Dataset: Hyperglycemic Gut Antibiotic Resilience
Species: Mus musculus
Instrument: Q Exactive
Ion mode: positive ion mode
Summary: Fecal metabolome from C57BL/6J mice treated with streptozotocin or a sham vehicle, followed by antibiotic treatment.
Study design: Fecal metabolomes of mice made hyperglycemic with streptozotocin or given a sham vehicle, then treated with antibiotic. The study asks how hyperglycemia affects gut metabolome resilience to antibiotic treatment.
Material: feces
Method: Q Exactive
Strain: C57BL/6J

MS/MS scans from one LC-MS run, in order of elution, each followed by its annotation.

{"spectrum": 1, "rt_seconds": 415, "charge_state": "1+", "selected_ion_mz": 186.2220, "m_z": [57.0702, 59.9408, 74.0964, 75.9350, 86.0960, 100.9671, 115.9544, 116.9521, 116.9617, 118.9675, 119.9753, 128.1434, 130.1591, 132.9567, 133.9648, 162.9674, 163.9653, 186.2218], "int": [10.9, 1.0, 6.9, 0.9, 1.4, 2.5, 2.1, 1.4, 0.9, 2.5, 4.6, 1.5, 20.9, 1.0, 1.2, 1.8, 1.0, 100.0], "ann": ["C4H9+", "", "C4H12N+", "", "C5H12N+", "", "", "", "", "", "", "C8H18N+ (loss of C4H10)", "C8H20N+ (loss of C4H8)", "", "", "", "", "C12H28N+ precursor"]}
Call: The ion is C12H28N+. Estimated probability 1.00.

{"spectrum": 2, "rt_seconds": 415, "charge_state": "1+", "selected_ion_mz": 518.3251, "m_z": [60.0810, 67.0544, 71.0729, 79.0542, 81.0701, 86.0965, 93.0698, 95.0857, 98.9842, 104.1071, 107.0855, 124.9999, 184.0735, 500.3127, 518.3234], "int": [17.3, 3.0, 6.3, 2.8, 3.4, 54.0, 2.4, 2.4, 3.1, 100.0, 2.1, 33.0, 93.1, 6.4, 30.1], "ann": ["C3H10N+", "", "", "", "", "C5H12N+", "", "", "", "C5H14NO+", "", "C2H6O4P+", "C5H15NO4P+", "C26H47NO6P+ (loss of H2O)", "C26H49NO7P+ precursor"]}
Call: Lipid: LPC 18:3 (C26H48NO7P, [M+H]+).

{"spectrum": 3, "rt_seconds": 415, "charge_state": "1+", "selected_ion_mz": 316.3214, "m_z": [55.0545, 57.0702, 60.0446, 67.0542, 69.0700, 70.0652, 71.0856, 81.0700, 83.0854, 85.1012, 88.0757, 95.0855, 98.9847, 102.0913, 106.0863, 107.0729, 109.0283, 120.0808, 298.3104, 316.3217], "int": [0.8, 10.8, 1.9, 1.1, 0.8, 11.8, 4.8, 1.3, 0.6, 1.8, 15.1, 0.7, 0.6, 3.4, 11.9, 0.5, 0.6, 0.5, 5.2, 100.0], "ann": ["C4H7+", "C4H9+", "", "C5H7+", "C5H9+", "", "C5H11+", "C6H9+", "", "C6H13+", "", "C7H11+", "", "", "", "", "", "", "C19H40NO+ (loss of H2O)", "C19H42NO2+ precursor"]}
Call: The ion is C19H42NO2+. Estimated probability 1.00.

{"spectrum": 4, "rt_seconds": 416, "charge_state": "1+", "selected_ion_mz": 785.5933, "m_z": [67.0543, 81.0699, 93.0699, 95.0855, 105.0700, 107.0856, 109.1013, 119.0857, 121.1013, 133.1013, 135.1169, 147.1170, 149.1328, 161.1327, 163.1482, 175.1483, 201.1638, 215.1794, 247.1694, 339.2678, 357.2786, 375.2895], "int": [5.6, 14.5, 9.5, 13.3, 7.7, 10.9, 10.0, 8.9, 8.9, 8.1, 11.8, 9.7, 6.3, 8.2, 4.1, 5.6, 4.8, 8.6, 4.6, 12.1, 100.0, 4.2], "ann": ["C5H7+", "C6H9+", "C7H9+", "C7H11+", "C8H9+", "C8H11+", "C8H13+", "C9H11+", "C9H13+", "C10H13+", "C10H15+", "C11H15+", "C11H17+", "C12H17+", "C12H19+", "C13H19+", "C15H21+", "C16H23+", "C16H23O2+", "C24H35O+", "C24H37O2+", "C24H39O3+"]}
Call: The ion is C48H81O8+. Estimated probability 1.00.
Candidates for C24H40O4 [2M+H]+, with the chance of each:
- Deoxycholic acid, CC(CCC(=O)O)C1CCC2C3CCC4CC(O)CCC4(C)C3CC(O)C12C, p=30%
- ChenoDeoxyCholic acid, CC(CCC(=O)O)C1CCC2C3C(O)CC4CC(O)CCC4(C)C3CCC12C, p=4%
- other, p=66%

{"spectrum": 5, "rt_seconds": 416, "charge_state": "1+", "selected_ion_mz": 390.3219, "m_z": [55.0545, 56.0497, 57.0702, 58.0655, 67.0543, 69.0700, 70.0651, 74.0600, 81.0701, 86.0601, 88.0758, 90.0552, 95.0857, 102.0554, 104.0705, 105.0700, 132.0657, 326.3067, 344.3154, 354.2999, 372.3119, 390.3213], "int": [8.2, 10.6, 5.8, 37.4, 6.1, 7.8, 6.6, 8.0, 11.0, 84.4, 18.5, 11.6, 7.5, 9.2, 8.6, 5.9, 75.8, 5.3, 7.7, 5.5, 22.9, 100.0], "ann": ["C4H7+", "C3H6N+", "C4H9+", "C3H8N+", "C5H7+", "C5H9+", "C4H8N+", "C3H8NO+", "C6H9+", "C4H8NO+", "C4H10NO+", "C3H8NO2+", "C7H11+", "C4H8NO2+", "C4H10NO2+", "C8H9+", "C5H10NO3+", "C20H40NO2+ (loss of CH2O2 + H2O)", "C20H42NO3+ (loss of CH2O2)", "C21H40NO3+ (loss of 2 H2O)", "C21H42NO4+ (loss of H2O)", "C21H44NO5+ precursor"]}
Call: Likely formula C21H43NO5 ([M+H]+, ion C21H44NO5+). Estimated probability 0.96.

{"spectrum": 6, "rt_seconds": 416, "charge_state": "1+", "selected_ion_mz": 426.3223, "m_z": [57.0702, 62.0603, 67.0543, 69.0700, 71.0856, 81.0699, 93.0699, 95.0855, 105.0700, 107.0858, 119.0856, 121.1011, 133.1013, 135.0804, 145.1013, 147.1171, 149.0959, 159.1171, 213.1646, 285.2426, 355.2635, 373.2739], "int": [16.7, 12.1, 12.4, 12.3, 14.8, 25.5, 17.1, 17.4, 21.6, 18.1, 16.5, 9.5, 15.1, 19.9, 16.3, 15.0, 10.7, 10.8, 15.1, 76.9, 100.0, 81.5], "ann": ["C4H9+", "", "C5H7+", "C5H9+", "C5H11+", "C6H9+", "C7H9+", "C7H11+", "C8H9+", "C8H11+", "C9H11+", "C9H13+", "C10H13+", "C9H11O+", "C11H13+", "C11H15+", "C10H13O+", "C12H15+", "C16H21+", "C17H33O3+", "C24H35O2+ (loss of H9NO3)", "C24H37O3+ (loss of 2 H2O + NH3)"]}
Call: The ion is C24H44NO5+. Likely class: Steroids and steroid derivatives. Estimated probability 1.00.

{"spectrum": 7, "rt_seconds": 417, "charge_state": "1+", "selected_ion_mz": 367.3684, "m_z": [55.0546, 57.0703, 67.0545, 69.0699, 70.0653, 72.0809, 79.0543, 81.0700, 83.0854, 86.0965, 93.0701, 95.0854, 97.1016, 100.0758, 103.1231, 109.1015, 114.1026, 121.1012, 307.3102, 308.2956, 350.3411, 367.3719], "int": [7.6, 5.1, 6.0, 15.6, 3.2, 10.2, 4.7, 11.4, 5.9, 100.0, 4.1, 9.9, 2.9, 3.0, 4.2, 3.1, 5.7, 3.5, 2.8, 6.3, 7.4, 72.7], "ann": ["C4H7+", "C4H9+", "C5H7+", "C5H9+", "C4H8N+", "C4H10N+", "C6H7+", "C6H9+", "C6H11+", "C5H12N+", "C7H9+", "C7H11+", "C7H13+", "", "C5H15N2+", "C8H13+", "", "C9H13+", "", "C20H38NO+ (loss of C3H9N)", "C23H44NO+ (loss of NH3)", "C23H47N2O+ precursor"]}
Call: Level 3: related to FA 18:1 amide of putrescine, with +CH2 (+14.0157 Da). 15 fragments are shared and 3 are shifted. That gives C23H46N2O ([M+H]+). Suggests one more CH2 (methylated form or homolog). The formula is firmer than the structure.

{"spectrum": 8, "rt_seconds": 417, "charge_state": "1+", "selected_ion_mz": 408.3114, "m_z": [67.0544, 79.0544, 81.0700, 93.0699, 95.0858, 105.0699, 107.0856, 109.1014, 119.0858, 121.1015, 131.0858, 133.1014, 143.0860, 145.1015, 147.1172, 157.1014, 159.1172, 213.1642, 337.2524, 355.2633, 373.2738, 408.3053], "int": [6.8, 8.8, 16.0, 9.4, 12.8, 16.3, 13.0, 7.7, 11.7, 12.1, 7.4, 11.5, 7.6, 15.2, 9.6, 7.8, 13.2, 12.7, 29.7, 100.0, 51.9, 11.7], "ann": ["C5H7+", "C6H7+", "C6H9+", "C7H9+", "C7H11+", "C8H9+", "C8H11+", "C8H13+", "C9H11+", "C9H13+", "C10H11+", "C10H13+", "C11H11+", "C11H13+", "C11H15+", "C12H13+", "C12H15+", "C16H21+", "C24H33O+ (loss of H9NO3)", "C24H35O2+ (loss of 2 H2O + NH3)", "C24H37O3+ (loss of H2O + NH3)", ""]}
Call: The ion is C24H42NO4+. Estimated probability 1.00.
Candidates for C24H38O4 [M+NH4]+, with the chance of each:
- Apocholic acid, CC(CCC(=O)O)C1CCC2=C3CCC4CC(O)CCC4(C)C3CC(O)C21C, p=37%
- 7alpha-hydroxy-3-oxo-5beta-cholan-24-oate, CC(CCC(=O)O)C1CCC2C3C(O)CC4CC(=O)CCC4(C)C3CCC12C, p=7%
- other, p=56%

{"spectrum": 9, "rt_seconds": 417, "charge_state": "1+", "selected_ion_mz": 130.1595, "m_z": [57.0702, 74.0966, 77.9989, 84.0810, 86.0966, 87.0041, 88.1123, 130.1593], "int": [8.7, 10.4, 1.3, 2.3, 2.4, 4.9, 54.4, 100.0], "ann": ["C4H9+ (loss of C4H11N)", "C4H12N+ (loss of C4H8)", "", "", "C5H12N+ (loss of C3H8)", "", "C5H14N+ (loss of C3H6)", "C8H20N+ precursor"]}
Call: The ion is C8H20N+. Likely class: Organonitrogen compounds. May be an in-source fragment. Estimated probability 1.00.

{"spectrum": 10, "rt_seconds": 418, "charge_state": "1+", "selected_ion_mz": 395.3753, "m_z": [55.0546, 57.0701, 67.0543, 69.0700, 72.0809, 81.0699, 83.0855, 91.0542, 93.0700, 95.0854, 97.0760, 97.1012, 107.0855, 114.1027, 115.0868, 121.1010, 149.1325, 151.1116, 335.3417, 336.3263, 378.3473, 395.3740], "int": [7.3, 3.4, 4.0, 9.5, 30.1, 5.6, 6.1, 1.9, 3.4, 5.4, 7.6, 4.1, 2.5, 23.9, 3.7, 3.4, 2.0, 2.8, 8.2, 20.3, 9.1, 100.0], "ann": ["C4H7+", "C4H9+", "C5H7+", "C5H9+", "C4H10N+", "C6H9+", "C6H11+", "C7H7+", "C7H9+", "C7H11+", "C5H9N2+", "C7H13+", "C8H11+", "C5H12N3+", "C5H11N2O+", "C9H13+", "C11H17+", "C10H15O+", "C22H43N2+ (loss of CH4N2O)", "C22H42NO+ (loss of CH5N3)", "C23H44N3O+ (loss of NH3)", "C23H47N4O+ precursor"]}
Call: Likely formula C23H46N4O ([M+H]+, ion C23H47N4O+). Likely class: Fatty Acyls. Estimated probability 0.97.

{"spectrum": 11, "rt_seconds": 419, "charge_state": "1+", "selected_ion_mz": 518.3252, "m_z": [55.0546, 60.0811, 67.0544, 70.0653, 71.0731, 79.0542, 81.0700, 86.0966, 91.0542, 93.0701, 95.0855, 98.9843, 104.1071, 107.0856, 110.0713, 119.0856, 121.1014, 125.0002, 126.0220, 184.0737, 500.3150, 518.3233], "int": [4.1, 14.8, 5.5, 25.6, 3.5, 4.0, 4.6, 61.9, 3.4, 5.3, 7.4, 4.1, 94.3, 4.9, 3.3, 4.0, 3.1, 27.3, 4.0, 100.0, 6.5, 30.9], "ann": ["C4H7+", "C3H10N+", "C5H7+", "C4H8N+", "", "C6H7+", "C6H9+", "C5H12N+", "", "C7H9+", "C7H11+", "H4O4P+", "C5H14NO+", "C8H11+", "", "", "", "C2H6O4P+", "", "C5H15NO4P+", "C26H47NO6P+ (loss of H2O)", "C26H49NO7P+ precursor"]}
Call: Fragments are those of a lysophosphatidylcholine. Mass fits LPC 18:3, C26H48NO7P, as [M+H]+.

{"spectrum": 12, "rt_seconds": 420, "charge_state": "1+", "selected_ion_mz": 785.5939, "m_z": [67.0543, 81.0700, 83.0855, 93.0700, 95.0856, 105.0700, 107.0857, 109.1012, 119.0856, 121.1013, 133.1013, 135.1169, 147.1171, 149.1327, 161.1328, 163.1482, 175.1481, 215.1801, 247.1689, 321.2586, 339.2686, 357.2787], "int": [6.6, 13.8, 4.7, 8.8, 12.7, 7.0, 11.5, 9.7, 8.5, 8.5, 7.2, 12.0, 8.4, 6.7, 8.3, 3.9, 4.6, 9.1, 5.3, 4.4, 10.0, 100.0], "ann": ["C5H7+", "C6H9+", "C6H11+", "C7H9+", "C7H11+", "C8H9+", "C8H11+", "C8H13+", "C9H11+", "C9H13+", "C10H13+", "C10H15+", "C11H15+", "C11H17+", "C12H17+", "", "C13H19+", "C16H23+", "C16H23O2+", "C24H33+", "C24H35O+", "C24H37O2+"]}
Call: The ion is C48H81O8+. Likely class: Steroids and steroid derivatives. Estimated probability 1.00.
Candidates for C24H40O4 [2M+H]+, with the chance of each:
- Deoxycholic acid, CC(CCC(=O)O)C1CCC2C3CCC4CC(O)CCC4(C)C3CC(O)C12C, p=30%
- ChenoDeoxyCholic acid, CC(CCC(=O)O)C1CCC2C3C(O)CC4CC(O)CCC4(C)C3CCC12C, p=4%
- other, p=66%

{"spectrum": 13, "rt_seconds": 420, "charge_state": "1+", "selected_ion_mz": 391.2849, "m_z": [67.0543, 81.0700, 93.0700, 95.0856, 105.0700, 107.0858, 109.1015, 119.0857, 121.1013, 133.1016, 145.1014, 147.1173, 149.1328, 159.1169, 173.1325, 199.1481, 213.1639, 215.1797, 309.2577, 337.2525, 355.2628, 373.2734], "int": [12.7, 24.4, 21.3, 23.5, 21.9, 22.8, 14.1, 21.9, 15.0, 16.4, 78.6, 16.3, 20.9, 13.9, 12.0, 23.4, 14.2, 11.8, 100.0, 26.8, 89.1, 53.6], "ann": ["", "C6H9+", "C7H9+", "C7H11+", "C8H9+", "C8H11+", "C8H13+", "C9H11+", "C9H13+", "C10H13+", "C11H13+", "C11H15+", "C11H17+", "C12H15+", "C13H17+", "C15H19+", "C16H21+", "C16H23+", "C23H33+ (loss of CH6O4)", "C24H33O+ (loss of 3 H2O)", "C24H35O2+ (loss of 2 H2O)", "C24H37O3+ (loss of H2O)"]}
Call: 12-Ketolithocholic acid, C24H38O4, [M+H]+, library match (level 2). SMILES CC(CCC(=O)O)C1CCC2C3CCC4CC(O)CCC4(C)C3CC(=O)C12C. Belongs to Steroids and steroid derivatives.

{"spectrum": 14, "rt_seconds": 420, "charge_state": "1+", "selected_ion_mz": 426.3220, "m_z": [57.0702, 60.0811, 67.0544, 69.0700, 81.0700, 85.0285, 93.0701, 95.0857, 105.0700, 107.0856, 109.1013, 119.0858, 121.1012, 133.1013, 145.1011, 147.1173, 149.0963, 159.1174, 213.1647, 285.2433, 355.2631, 373.2736], "int": [10.0, 9.5, 10.4, 12.7, 19.5, 92.7, 12.4, 13.7, 13.0, 13.6, 9.3, 13.9, 8.9, 10.4, 13.8, 14.2, 13.1, 10.6, 11.3, 29.2, 100.0, 73.3], "ann": ["C4H9+", "C3H10N+", "C5H7+", "C5H9+", "C6H9+", "C4H5O2+", "C7H9+", "C7H11+", "C8H9+", "C8H11+", "C8H13+", "C9H11+", "C9H13+", "C10H13+", "C11H13+", "C11H15+", "C10H13O+", "C12H15+", "C16H21+", "C17H33O3+", "C24H35O2+ (loss of H9NO3)", "C24H37O3+ (loss of 2 H2O + NH3)"]}
Call: acylcarnitine; CAR 17:2;O; C24H43NO5; [M+H]+.

{"spectrum": 15, "rt_seconds": 421, "charge_state": "1+", "selected_ion_mz": 426.3583, "m_z": [55.0546, 57.0339, 57.0702, 60.0811, 67.0544, 69.0701, 81.0699, 85.0285, 93.0699, 95.0857, 105.0700, 107.0857, 109.1014, 121.1015, 133.1014, 144.1025, 145.1012, 147.1174, 285.2422, 355.2633, 373.2738, 426.3583], "int": [3.2, 3.7, 2.7, 12.0, 3.0, 3.8, 5.0, 100.0, 3.1, 3.9, 2.3, 3.1, 2.4, 2.5, 2.3, 2.5, 2.4, 2.8, 4.9, 20.3, 13.7, 50.4], "ann": ["", "", "", "C3H10N+", "", "", "C6H9+", "C4H5O2+", "", "", "", "", "", "", "", "", "", "", "C17H33O3+", "", "", "C25H48NO4+ precursor"]}
Call: CAR 18:1, C25H47NO4, [M+H]+; acylcarnitine by its class-specific fragments. Double-bond position and branching are not determined.

{"spectrum": 16, "rt_seconds": 422, "charge_state": "1+", "selected_ion_mz": 329.2693, "m_z": [55.0546, 67.0544, 69.0700, 71.0491, 79.0543, 81.0699, 83.0856, 91.0541, 93.0701, 95.0856, 97.1013, 107.0856, 109.1013, 121.1014, 123.1170, 131.0856, 133.1014, 135.1167, 243.2107, 261.2214, 279.2319, 297.2430], "int": [28.7, 65.7, 30.4, 9.6, 28.8, 95.4, 13.7, 11.3, 36.2, 80.0, 12.2, 19.4, 41.2, 21.9, 21.1, 9.8, 10.0, 12.9, 10.9, 29.8, 100.0, 14.5], "ann": ["C4H7+", "C5H7+", "C5H9+", "C4H7O+", "C6H7+", "C6H9+", "C6H11+", "C7H7+", "C7H9+", "C7H11+", "C7H13+", "C8H11+", "C8H13+", "C9H13+", "C9H15+", "C10H11+", "C10H13+", "C10H15+", "C18H27+ (loss of CH10O4)", "C18H29O+ (loss of CH8O3)", "C18H31O2+ (loss of CH6O2)", "C18H33O3+ (loss of CH4O)"]}
Call: Likely formula C19H36O4 ([M+H]+, ion C19H37O4+). Estimated probability 0.87.

{"spectrum": 17, "rt_seconds": 422, "charge_state": "1+", "selected_ion_mz": 316.3217, "m_z": [55.0547, 57.0702, 60.0447, 62.0603, 67.0544, 69.0701, 70.0652, 71.0856, 74.0603, 81.0701, 85.1013, 88.0757, 95.0856, 98.9845, 102.0915, 106.0864, 168.0320, 260.1877, 298.2426, 298.2745, 298.3116, 316.3220], "int": [1.3, 11.8, 2.6, 2.9, 0.8, 1.5, 10.7, 5.5, 0.7, 1.0, 1.7, 16.6, 1.1, 1.2, 3.0, 13.2, 0.7, 0.8, 0.9, 3.8, 5.9, 100.0], "ann": ["C4H7+", "C4H9+", "", "", "C5H7+", "C5H9+", "", "C5H11+", "", "C6H9+", "C6H13+", "", "C7H11+", "", "", "", "", "", "", "", "C19H40NO+ (loss of H2O)", "C19H42NO2+ precursor"]}
Call: The ion is C19H42NO2+. Estimated probability 1.00.

{"spectrum": 18, "rt_seconds": 423, "charge_state": "1+", "selected_ion_mz": 426.3221, "m_z": [55.0546, 57.0339, 57.0702, 60.0811, 67.0546, 69.0700, 81.0700, 85.0285, 93.0701, 95.0858, 105.0701, 107.0855, 109.1011, 119.0856, 131.0858, 145.1014, 149.0962, 159.1169, 213.1639, 285.2435, 355.2632, 373.2738], "int": [4.1, 3.9, 3.8, 11.5, 3.0, 5.0, 4.7, 100.0, 4.7, 7.0, 4.7, 5.8, 3.2, 4.0, 2.9, 5.1, 3.3, 3.9, 3.2, 6.6, 30.9, 19.5], "ann": ["C4H7+", "", "", "C3H10N+", "", "C5H9+", "C6H9+", "C4H5O2+", "C7H9+", "C7H11+", "C8H9+", "C8H11+", "", "C9H11+", "", "C11H13+", "", "", "", "C17H33O3+", "C24H35O2+ (loss of H9NO3)", "C24H37O3+ (loss of 2 H2O + NH3)"]}
Call: Lipid: CAR 17:2;O (C24H43NO5, [M+H]+). Only the carbons, unsaturation and extra oxygens of the chain are known.

{"spectrum": 19, "rt_seconds": 425, "charge_state": "1+", "selected_ion_mz": 408.3120, "m_z": [67.0543, 79.0540, 81.0699, 93.0699, 95.0857, 105.0701, 107.0857, 109.1014, 119.0856, 121.1012, 133.1011, 135.1172, 145.1012, 147.1168, 149.1329, 157.1009, 159.1171, 213.1638, 337.2521, 355.2627, 373.2737, 408.3173], "int": [8.1, 6.6, 25.0, 12.8, 20.5, 14.8, 15.2, 9.3, 12.2, 12.2, 11.4, 7.5, 14.8, 7.0, 6.6, 7.4, 11.6, 11.4, 25.9, 100.0, 48.6, 22.5], "ann": ["C5H7+", "C6H7+", "C6H9+", "C7H9+", "C7H11+", "C8H9+", "C8H11+", "C8H13+", "C9H11+", "C9H13+", "C10H13+", "C10H15+", "C11H13+", "C11H15+", "C11H17+", "C12H13+", "C12H15+", "C16H21+", "C24H33O+ (loss of H9NO3)", "C24H35O2+ (loss of 2 H2O + NH3)", "C24H37O3+ (loss of H2O + NH3)", ""]}
Call: The ion is C24H42NO4+. Estimated probability 1.00.
Candidates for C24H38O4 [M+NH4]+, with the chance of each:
- Apocholic acid, CC(CCC(=O)O)C1CCC2=C3CCC4CC(O)CCC4(C)C3CC(O)C21C, p=37%
- 7alpha-hydroxy-3-oxo-5beta-cholan-24-oate, CC(CCC(=O)O)C1CCC2C3C(O)CC4CC(=O)CCC4(C)C3CCC12C, p=7%
- other, p=56%

{"spectrum": 20, "rt_seconds": 425, "charge_state": "1+", "selected_ion_mz": 329.2691, "m_z": [55.0546, 67.0544, 69.0700, 79.0543, 81.0699, 83.0856, 93.0699, 95.0856, 105.0699, 107.0858, 109.1014, 121.1012, 123.1170, 133.1012, 135.1169, 137.1327, 147.1174, 161.1327, 243.2111, 261.2212, 279.2321, 297.2427], "int": [24.0, 77.1, 31.1, 20.5, 100.0, 19.3, 25.7, 93.4, 10.8, 20.6, 49.7, 19.4, 26.2, 11.2, 13.9, 10.8, 13.5, 11.3, 13.4, 25.8, 84.3, 12.9], "ann": ["C4H7+", "C5H7+", "C5H9+", "C6H7+", "C6H9+", "C6H11+", "C7H9+", "C7H11+", "C8H9+", "C8H11+", "C8H13+", "C9H13+", "C9H15+", "C10H13+", "C10H15+", "C10H17+", "C11H15+", "C12H17+", "C18H27+ (loss of CH10O4)", "C18H29O+ (loss of CH8O3)", "C18H31O2+ (loss of CH6O2)", "C18H33O3+ (loss of CH4O)"]}
Call: The ion is C19H37O4+. Estimated probability 1.00.

{"spectrum": 21, "rt_seconds": 425, "charge_state": "1+", "selected_ion_mz": 520.3406, "m_z": [60.0810, 71.0731, 86.0965, 98.9842, 104.1072, 125.0000, 184.0735, 520.3381], "int": [6.8, 2.2, 32.3, 2.1, 3.3, 21.1, 100.0, 3.7], "ann": ["C3H10N+", "", "C5H12N+", "", "", "C2H6O4P+", "C5H15NO4P+", "C26H51NO7P+ precursor"]}
Call: lysophosphatidylcholine; LPC 18:2; C26H50NO7P; [M+H]+.

{"spectrum": 22, "rt_seconds": 426, "charge_state": "1+", "selected_ion_mz": 311.2586, "m_z": [55.0545, 67.0544, 69.0700, 71.0492, 79.0542, 81.0699, 83.0856, 85.0648, 91.0544, 93.0700, 95.0856, 97.1012, 105.0699, 107.0857, 109.1013, 119.0857, 121.1012, 123.1168, 135.1170, 161.1328, 261.2211, 279.2321], "int": [19.6, 71.6, 24.6, 17.4, 25.1, 100.0, 17.1, 12.8, 12.2, 24.1, 91.8, 11.4, 11.7, 18.8, 45.2, 11.7, 23.4, 21.1, 15.8, 11.7, 18.3, 28.1], "ann": ["C4H7+", "C5H7+", "C5H9+", "C4H7O+", "C6H7+", "C6H9+", "C6H11+", "C5H9O+", "C7H7+", "C7H9+", "C7H11+", "C7H13+", "C8H9+", "C8H11+", "C8H13+", "C9H11+", "C9H13+", "C9H15+", "C10H15+", "C12H17+", "C18H29O+ (loss of CH6O2)", "C18H31O2+ (loss of CH4O)"]}
Call: The ion is C19H35O3+. Likely class: Fatty Acyls. Estimated probability 1.00.

{"spectrum": 23, "rt_seconds": 426, "charge_state": "1+", "selected_ion_mz": 316.3215, "m_z": [57.0702, 60.0447, 62.0604, 67.0543, 69.0701, 70.0652, 71.0857, 81.0700, 85.1011, 88.0757, 93.0703, 95.0858, 97.1014, 98.9844, 102.0912, 106.0864, 107.0865, 298.3091, 316.3218], "int": [11.0, 2.0, 0.7, 0.7, 0.7, 11.7, 5.5, 0.7, 3.6, 19.4, 0.9, 1.0, 0.7, 1.3, 3.4, 14.6, 0.8, 4.1, 100.0], "ann": ["C4H9+", "C2H6NO+", "C2H8NO+", "", "C5H9+", "C4H8N+", "C5H11+", "", "C6H13+", "C4H10NO+", "", "", "C7H13+", "", "C5H12NO+", "C4H12NO2+", "", "", "C19H42NO2+ precursor"]}
Call: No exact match. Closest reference: Lauryldiethanolamine, CCCCCCCCCCCCN(CCO)CCO ([M+H]+ 274.2741), shifted by +42.0470 (+C3H6). 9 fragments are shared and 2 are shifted. Formula C19H41NO2, [M+H]+. Likely change: C3H6 more (longer chain).

{"spectrum": 24, "rt_seconds": 427, "charge_state": "1+", "selected_ion_mz": 362.2724, "m_z": [57.0702, 60.0447, 67.0544, 69.0700, 70.0652, 71.0492, 71.0856, 81.0698, 85.1012, 88.0756, 95.0855, 109.1012, 135.0475, 152.0740, 228.2325, 252.2312, 280.2635, 298.2741, 318.3158, 327.2531, 344.2619, 362.2714], "int": [8.8, 61.1, 4.5, 3.1, 12.6, 6.3, 5.4, 3.7, 2.7, 5.3, 3.3, 2.9, 5.3, 19.9, 3.0, 2.5, 17.8, 100.0, 5.6, 2.7, 14.3, 13.9], "ann": ["C4H9+", "C2H6NO+", "C5H7+", "", "C4H8N+", "C4H7O+", "C5H11+", "", "", "C4H10NO+", "", "", "C5H11O2S+", "C5H14NO2S+", "", "", "C18H34NO+ (loss of CH6O2S)", "C18H36NO2+ (loss of CH4OS)", "", "", "C19H38NO2S+ (loss of H2O)", "C19H40NO3S+ precursor"]}
Call: Likely formula C19H39NO3S ([M+H]+, ion C19H40NO3S+). Estimated probability 0.92.
Candidates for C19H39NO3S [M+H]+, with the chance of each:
- CCCCCCCCCCCCCC(=O)NC(CO)CCS(C)=O (in silico), p=19%
- other, p=81%

{"spectrum": 25, "rt_seconds": 427, "charge_state": "1+", "selected_ion_mz": 297.2431, "m_z": [55.0546, 57.0702, 67.0544, 69.0700, 71.0493, 79.0543, 81.0700, 83.0856, 91.0543, 93.0701, 95.0857, 97.1012, 107.0860, 109.1014, 121.1012, 123.1170, 135.1174, 243.2107, 261.2213, 279.0730, 279.2317, 297.2429], "int": [23.1, 13.5, 68.2, 31.6, 10.7, 21.0, 81.4, 18.1, 10.7, 26.3, 87.3, 11.0, 19.1, 50.0, 23.4, 17.0, 18.9, 11.3, 25.1, 24.5, 100.0, 37.5], "ann": ["C4H7+", "C4H9+", "C5H7+", "C5H9+", "C4H7O+", "C6H7+", "C6H9+", "C6H11+", "C7H7+", "C7H9+", "C7H11+", "C7H13+", "C8H11+", "C8H13+", "C9H13+", "C9H15+", "C10H15+", "C18H27+ (loss of 3 H2O)", "C18H29O+ (loss of 2 H2O)", "", "C18H31O2+ (loss of H2O)", "C18H33O3+ precursor"]}
Call: The ion is C18H33O3+. Estimated probability 1.00.
